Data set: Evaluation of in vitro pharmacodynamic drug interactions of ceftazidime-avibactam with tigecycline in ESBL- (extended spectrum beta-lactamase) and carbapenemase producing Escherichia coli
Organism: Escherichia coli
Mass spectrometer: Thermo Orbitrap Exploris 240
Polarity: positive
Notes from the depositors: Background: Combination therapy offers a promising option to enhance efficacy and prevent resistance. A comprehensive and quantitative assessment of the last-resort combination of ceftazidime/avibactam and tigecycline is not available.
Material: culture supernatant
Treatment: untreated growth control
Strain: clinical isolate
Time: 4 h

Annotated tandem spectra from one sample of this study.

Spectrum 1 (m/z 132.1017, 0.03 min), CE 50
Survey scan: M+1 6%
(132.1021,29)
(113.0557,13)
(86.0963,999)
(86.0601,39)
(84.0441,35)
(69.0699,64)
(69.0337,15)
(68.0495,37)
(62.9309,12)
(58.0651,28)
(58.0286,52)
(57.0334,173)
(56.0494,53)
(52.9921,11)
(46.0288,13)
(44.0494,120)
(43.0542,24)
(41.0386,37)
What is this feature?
C6H13NO2, [M+H]+: Leucine or an isomer (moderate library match). CC(C)CC(N)C(=O)O The isomer Norleucine (CCCCC(N)C(=O)O) fits about as well. Belongs to Organic acids and derivatives / Carboxylic acids and derivatives.
Peaks:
41.0386 = C3H5+ (C3H9NO2 lost)
43.0542 = C3H7+ (C3H7NO2 lost)
44.0494 = C2H6N+ (C4H8O2 lost)
69.0699 = C5H9+ (CH5NO2 lost)
86.0963 = C5H12N+ (CH2O2 lost)
132.1021 = C6H14NO2+ precursor

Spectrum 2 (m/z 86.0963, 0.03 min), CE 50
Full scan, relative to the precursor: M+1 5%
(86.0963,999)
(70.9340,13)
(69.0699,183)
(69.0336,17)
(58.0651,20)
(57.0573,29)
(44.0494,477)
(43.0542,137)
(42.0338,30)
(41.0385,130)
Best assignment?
Composition C5H12N+; not identified further. Possibly formed in the source.
Peaks:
41.0385 = C3H5+ (C2H7N lost)
42.0338 = C2H4N+ (C3H8 lost)
43.0542 = C3H7+ (C2H5N lost)
44.0494 = C2H6N+ (C3H6 lost)
58.0651 = C3H8N+ (C2H4 lost)
69.0699 = C5H9+ (NH3 lost)
86.0963 = C5H12N+ precursor

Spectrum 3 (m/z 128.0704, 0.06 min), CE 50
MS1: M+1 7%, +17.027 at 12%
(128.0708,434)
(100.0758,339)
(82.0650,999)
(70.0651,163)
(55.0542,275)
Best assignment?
Composition C6H10NO2+; not identified further.
Peaks:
55.0542 = C4H7+ (C2H3NO2 lost)
70.0651 = C4H8N+ (C2H2O2 lost)
82.0650 = C5H8N+ (CH2O2 lost)
100.0758 = C5H10NO+ (CO lost)
128.0708 = C6H10NO2+ precursor
Candidates, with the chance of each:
O=C(O)C1=NCCCC1 as [M+H]+ (0.31)
Isoguvacine, O=C(O)C1=CCNCC1 as [M+H]+ (0.07)
O=C(O)C1CCC(O)CN1 as [M+H-H2O]+ (0.04)
4-Methylene-proline, C=C1CNC(C(=O)O)C1 as [M+H]+ (0.04)
not listed (0.54)

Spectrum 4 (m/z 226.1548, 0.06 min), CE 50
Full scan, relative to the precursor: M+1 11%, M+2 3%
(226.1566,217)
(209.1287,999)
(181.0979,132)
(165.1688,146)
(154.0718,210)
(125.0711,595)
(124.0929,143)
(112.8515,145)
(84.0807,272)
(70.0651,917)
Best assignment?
C11H20N3O2+; most likely C11H19N3O2 as [M+H]+. No structure assigned. Likely class: Carboxylic acids and derivatives.
Peaks:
70.0651 = C4H8N+
84.0807 = C5H10N+
125.0711 = C6H9N2O+
181.0979 = C9H13N2O2+ (C2H7N lost)
209.1287 = C11H17N2O2+ (NH3 lost)
226.1566 = C11H20N3O2+ precursor
Candidates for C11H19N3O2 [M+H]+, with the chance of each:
NCCCCC1NC(=O)C2CCCN2C1=O (0.30)
not listed (0.70)

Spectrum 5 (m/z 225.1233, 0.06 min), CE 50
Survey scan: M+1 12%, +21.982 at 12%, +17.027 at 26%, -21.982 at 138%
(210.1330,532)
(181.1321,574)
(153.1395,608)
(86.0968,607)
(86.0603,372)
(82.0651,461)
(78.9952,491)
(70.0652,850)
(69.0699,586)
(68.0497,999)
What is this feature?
Composition C11H17N2O3+; not identified further.
Peaks:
68.0497 = C4H6N+
69.0699 = C5H9+
70.0652 = C4H8N+
82.0651 = C5H8N+
86.0603 = C4H8NO+
86.0968 = C5H12N+

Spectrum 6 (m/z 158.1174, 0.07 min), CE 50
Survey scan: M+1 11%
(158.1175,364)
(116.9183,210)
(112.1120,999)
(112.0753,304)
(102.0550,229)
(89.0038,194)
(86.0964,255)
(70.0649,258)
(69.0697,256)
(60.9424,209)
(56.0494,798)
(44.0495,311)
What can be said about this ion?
C8H16NO2+; most likely C8H15NO2 as [M+H]+. No structure assigned. Likely class: Carboxylic acids and derivatives.
Peaks:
44.0495 = C2H6N+
56.0494 = C3H6N+
69.0697 = C5H9+ (C3H7NO2 lost)
70.0649 = C4H8N+ (C4H8O2 lost)
86.0964 = C5H12N+ (C3H4O2 lost)
102.0550 = C4H8NO2+ (C4H8 lost)
112.0753 = C6H10NO+ (C2H6O lost)
112.1120 = C7H14N+ (CH2O2 lost)
158.1175 = C8H16NO2+ precursor
Candidates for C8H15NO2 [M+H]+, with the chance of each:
2-(ethenylamino)-4-methylpentanoic acid, C=CNC(CC(C)C)C(=O)O (0.15)
2-methyl-4-(2-methylpropyl)-1,3-oxazolidin-5-one, CC(C)CC1NC(C)OC1=O (0.09)
2-(pentylideneamino)propanoic acid, CCCCC=NC(C)C(=O)O (0.06)
C=CNC(C(=O)O)C(C)CC (in silico) (0.05)
not listed (0.65)

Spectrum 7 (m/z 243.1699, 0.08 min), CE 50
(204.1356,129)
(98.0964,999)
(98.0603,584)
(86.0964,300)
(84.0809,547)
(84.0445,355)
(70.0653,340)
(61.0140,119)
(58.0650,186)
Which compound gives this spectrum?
Composition C12H23N2O3+; not identified further.
Peaks:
58.0650 = C3H8N+
70.0653 = C4H8N+
84.0445 = C4H6NO+
84.0809 = C5H10N+
86.0964 = C5H12N+
98.0603 = C5H8NO+
98.0964 = C6H12N+

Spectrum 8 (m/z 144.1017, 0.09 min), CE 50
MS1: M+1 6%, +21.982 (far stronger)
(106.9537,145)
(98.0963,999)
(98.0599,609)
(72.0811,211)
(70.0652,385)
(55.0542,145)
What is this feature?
Composition C7H14NO2+; not identified further.
Peaks:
55.0542 = C4H7+ (C3H7NO2 lost)
70.0652 = C4H8N+ (C3H6O2 lost)
72.0811 = C4H10N+ (C3H4O2 lost)
98.0599 = C5H8NO+ (C2H6O lost)
98.0963 = C6H12N+ (CH2O2 lost)

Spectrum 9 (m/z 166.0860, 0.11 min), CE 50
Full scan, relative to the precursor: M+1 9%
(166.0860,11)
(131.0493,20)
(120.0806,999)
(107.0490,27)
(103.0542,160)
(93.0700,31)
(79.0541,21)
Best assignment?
Putatively Phenylalanine (C9H11NO2, [M+H]+): NC(Cc1ccccc1)C(=O)O. (Organic acids and derivatives / Carboxylic acids and derivatives).
Peaks:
79.0541 = C6H7+ (C3H5NO2 lost)
93.0700 = C7H9+ (C2H3NO2 lost)
103.0542 = C8H7+ (CH5NO2 lost)
107.0490 = C7H7O+ (C2H5NO lost)
120.0806 = C8H10N+ (CH2O2 lost)
131.0493 = C9H7O+ (H2O + NH3 lost)
166.0860 = C9H12NO2+ precursor

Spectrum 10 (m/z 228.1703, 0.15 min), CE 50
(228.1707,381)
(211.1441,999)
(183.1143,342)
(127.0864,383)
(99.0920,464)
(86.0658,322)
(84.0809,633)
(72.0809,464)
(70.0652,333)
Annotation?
Composition C11H22N3O2+; not identified further.
Peaks:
70.0652 = C4H8N+
72.0809 = C4H10N+
84.0809 = C5H10N+
99.0920 = C5H11N2+
127.0864 = C6H11N2O+
211.1441 = C11H19N2O2+ (NH3 lost)
228.1707 = C11H22N3O2+ precursor

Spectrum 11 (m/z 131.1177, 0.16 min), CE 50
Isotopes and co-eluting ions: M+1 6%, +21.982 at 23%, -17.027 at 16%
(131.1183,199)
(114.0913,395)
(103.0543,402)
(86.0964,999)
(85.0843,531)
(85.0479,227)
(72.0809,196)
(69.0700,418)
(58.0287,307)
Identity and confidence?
C6H15N2O+; most likely C6H14N2O as [M+H]+. No structure assigned. Likely class: Carboxylic acids and derivatives.
Peaks:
58.0287 = C2H4NO+ (C4H11N lost)
69.0700 = C5H9+ (CH6N2O lost)
72.0809 = C4H10N+ (C2H5NO lost)
86.0964 = C5H12N+ (CH3NO lost)
114.0913 = C6H12NO+ (NH3 lost)
131.1183 = C6H15N2O+ precursor
Candidates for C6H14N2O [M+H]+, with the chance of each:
N-(5-aminopentyl)formamide, NCCCCCNC=O (0.45)
not listed (0.55)

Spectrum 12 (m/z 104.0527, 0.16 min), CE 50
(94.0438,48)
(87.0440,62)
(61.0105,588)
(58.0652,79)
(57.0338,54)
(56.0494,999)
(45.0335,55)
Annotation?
Composition C4H10NS+; not identified further. Possibly formed in the source.
Peaks:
56.0494 = C3H6N+ (CH4S lost)
58.0652 = C3H8N+ (CH2S lost)
61.0105 = C2H5S+ (C2H5N lost)

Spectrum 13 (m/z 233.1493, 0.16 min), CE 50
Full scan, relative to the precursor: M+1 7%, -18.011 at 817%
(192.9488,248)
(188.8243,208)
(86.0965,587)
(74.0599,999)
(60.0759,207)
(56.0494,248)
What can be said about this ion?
C10H21N2O4+; most likely C10H20N2O4 as [M+H]+. No structure assigned. Likely class: Carboxylic acids and derivatives.
Peaks:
56.0494 = C3H6N+
74.0599 = C3H8NO+
86.0965 = C5H12N+
Candidates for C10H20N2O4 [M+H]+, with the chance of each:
Threonylleucine, CC(C)CC(NC(=O)C(N)C(C)O)C(=O)O (0.11)
Thr-Ile, CCC(C)C(NC(=O)C(N)C(C)O)C(=O)O (0.05)
not listed (0.84)

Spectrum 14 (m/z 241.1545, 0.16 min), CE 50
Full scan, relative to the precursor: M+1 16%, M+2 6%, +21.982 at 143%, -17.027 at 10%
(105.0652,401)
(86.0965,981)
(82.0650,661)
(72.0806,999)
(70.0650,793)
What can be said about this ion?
Composition C12H21N2O3+; not identified further. Likely class: Carboxylic acids and derivatives.
Peaks:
70.0650 = C4H8N+
72.0806 = C4H10N+
82.0650 = C5H8N+
86.0965 = C5H12N+
105.0652 = C3H9N2O2+

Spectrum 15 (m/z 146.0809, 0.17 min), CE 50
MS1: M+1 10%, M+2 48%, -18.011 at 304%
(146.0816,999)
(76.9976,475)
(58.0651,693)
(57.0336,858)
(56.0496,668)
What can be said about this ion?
Composition C6H12NO3+; not identified further.
Peaks:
56.0496 = C3H6N+ (C3H6O3 lost)
57.0336 = C3H5O+ (C3H7NO2 lost)
58.0651 = C3H8N+ (C3H4O3 lost)
146.0816 = C6H12NO3+ precursor

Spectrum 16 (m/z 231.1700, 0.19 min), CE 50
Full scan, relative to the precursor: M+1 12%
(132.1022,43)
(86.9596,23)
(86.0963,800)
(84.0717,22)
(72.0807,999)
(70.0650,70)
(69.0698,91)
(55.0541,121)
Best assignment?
[M+H]+, C11H22N2O3, CCC(C)C(NC(=O)C(N)C(C)C)C(=O)O, ValylIsoleucine [level 2] Stereochemistry is not determined. Belongs to Organic acids and derivatives / Carboxylic acids and derivatives.
Peaks:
55.0541 = C4H7+
70.0650 = C4H8N+
72.0807 = C4H10N+
86.0963 = C5H12N+
132.1022 = C6H14NO2+ (C5H9NO lost)

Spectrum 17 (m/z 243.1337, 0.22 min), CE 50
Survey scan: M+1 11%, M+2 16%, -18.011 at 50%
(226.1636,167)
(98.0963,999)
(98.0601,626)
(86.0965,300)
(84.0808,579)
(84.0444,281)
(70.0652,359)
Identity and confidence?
Composition C11H19N2O4+; not identified further.
Peaks:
70.0652 = C4H8N+
84.0444 = C4H6NO+
84.0808 = C5H10N+
86.0965 = C5H12N+
98.0601 = C5H8NO+
98.0963 = C6H12N+

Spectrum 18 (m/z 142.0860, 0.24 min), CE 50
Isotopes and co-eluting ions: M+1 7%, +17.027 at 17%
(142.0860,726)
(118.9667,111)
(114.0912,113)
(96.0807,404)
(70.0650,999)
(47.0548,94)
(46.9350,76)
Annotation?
Composition C7H12NO2+; not identified further.
Peaks:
70.0650 = C4H8N+ (C3H4O2 lost)
96.0807 = C6H10N+ (CH2O2 lost)
114.0912 = C6H12NO+ (CO lost)
142.0860 = C7H12NO2+ precursor
Candidates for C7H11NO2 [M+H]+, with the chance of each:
CC1OC(=O)C2CCCN12 (0.14)
not listed (0.86)

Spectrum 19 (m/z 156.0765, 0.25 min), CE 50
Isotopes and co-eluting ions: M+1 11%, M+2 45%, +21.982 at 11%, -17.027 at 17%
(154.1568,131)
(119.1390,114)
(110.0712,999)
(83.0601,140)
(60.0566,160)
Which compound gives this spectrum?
C6H10N3O2+; most likely C6H9N3O2 as [M+H]+. No structure assigned. Likely class: Carboxylic acids and derivatives.
Peaks:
83.0601 = C4H7N2+ (C2H3NO2 lost)
110.0712 = C5H8N3+ (CH2O2 lost)
Candidates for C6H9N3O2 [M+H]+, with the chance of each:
histidine, NC(Cc1c[nH]cn1)C(=O)O (0.45)
not listed (0.55)

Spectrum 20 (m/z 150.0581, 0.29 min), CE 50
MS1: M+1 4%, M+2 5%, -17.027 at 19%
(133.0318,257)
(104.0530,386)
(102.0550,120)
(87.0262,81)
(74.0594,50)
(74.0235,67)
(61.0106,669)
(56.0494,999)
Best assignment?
[M+H]+, C5H11NO2S, CSCCC(N)C(=O)O, Methionine [level 2]. Compound class: Organic acids and derivatives / Carboxylic acids and derivatives.
Peaks:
56.0494 = C3H6N+ (C2H6O2S lost)
61.0106 = C2H5S+ (C3H7NO2 lost)
74.0235 = C2H4NO2+ (C3H8S lost)
74.0594 = C3H8NO+ (C2H4OS lost)
87.0262 = C4H7S+ (CH5NO2 lost)
102.0550 = C4H8NO2+ (CH4S lost)
104.0530 = C4H10NS+ (CH2O2 lost)
133.0318 = C5H9O2S+ (NH3 lost)
